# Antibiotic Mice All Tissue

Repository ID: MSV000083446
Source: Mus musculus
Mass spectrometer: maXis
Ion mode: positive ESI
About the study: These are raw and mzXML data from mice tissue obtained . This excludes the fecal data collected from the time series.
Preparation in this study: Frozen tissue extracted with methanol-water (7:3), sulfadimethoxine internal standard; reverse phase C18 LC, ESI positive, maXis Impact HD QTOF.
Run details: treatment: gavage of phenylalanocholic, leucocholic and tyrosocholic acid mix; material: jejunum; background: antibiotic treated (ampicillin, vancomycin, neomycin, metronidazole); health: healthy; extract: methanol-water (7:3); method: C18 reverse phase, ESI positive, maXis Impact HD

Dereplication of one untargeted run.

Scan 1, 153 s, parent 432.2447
strong (>30%): 86.097 [C5H12N+] 112.054 152.057 159.077 [C6H11N2O3+] 185.164 [C10H21N2O+] 198.082 201.121
medium (5-30%): 129.103 [C6H13N2O+] 136.077 [C8H10NO+] 141.067 [C6H9N2O2+]
-> The ion is C18H34N5O7+. Another ion of the same compound would help confirm this.

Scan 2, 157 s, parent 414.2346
strong (>30%): 86.096 [C5H12N+] 157.134 [C8H17N2O+] 171.079 196.060
medium (5-30%): 116.071 [C5H10NO2+] 185.130 195.074 197.064 203.102 [C8H15N2O4+] 213.090 [C14H13O2+]
-> Ion C18H32N5O6+, likely [M+H]+ of C18H31N5O6; structure open. Likely class: Polypeptides.
Candidates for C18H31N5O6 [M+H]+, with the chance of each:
- CC(C)CC(NC(=O)C(C)N)C(=O)NC(CC(N)=O)C(=O)N1CCCC1C(=O)O (in silico): 8%
- CCC(C)C(NC(=O)C(C)N)C(=O)NC(CC(N)=O)C(=O)N1CCCC1C(=O)O (in silico): 5%
- none of these: 87%

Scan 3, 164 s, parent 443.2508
strong (>30%): 116.071 [C5H10NO2+] 143.117 [C7H15N2O+] 171.149 [C9H19N2O+] 186.087 [C7H12N3O3+] 199.144 [C10H19N2O2+] 227.102 [C10H15N2O4+]
medium (5-30%): 129.067 [C5H9N2O2+] 181.097 [C9H13N2O2+] 201.122 [C9H17N2O3+] 213.123 [C10H17N2O3+]
-> Ion C20H35N4O7+, likely [M+H]+ of C20H34N4O7; structure open.
Candidates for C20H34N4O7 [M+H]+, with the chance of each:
- CC(C)C(N)C(=O)NC(C(=O)NC(CCC(=O)O)C(=O)N1CCCC1C(=O)O)C(C)C (in silico): 15%
- CCC(C)C(NC(=O)C(C)(C)N)C(=O)NC(CCC(=O)O)C(=O)N1CCCC1C(=O)O (in silico): 4%
- none of these: 81%

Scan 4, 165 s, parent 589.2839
strong (>30%): 129.066 [C5H9N2O2+] 201.087 258.108 [C10H16N3O5+] 329.147
medium (5-30%): 101.073 102.056 [C4H8NO2+] 148.061 157.134 [C8H17N2O+] 259.112 261.145
-> Ion C24H41N6O11+, likely [M+H]+ of C24H40N6O11; structure open.

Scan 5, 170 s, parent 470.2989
strong (>30%): 147.077 [C5H11N2O3+] 244.130 [C10H18N3O4+]
medium (5-30%): 86.098 [C5H12N+] 130.051 [C5H8NO3+] 148.079 199.181 [C11H23N2O+] 215.140 227.102 [C10H15N2O4+] 229.154 [C11H21N2O3+] 245.133
-> The ion is C22H40N5O6+.
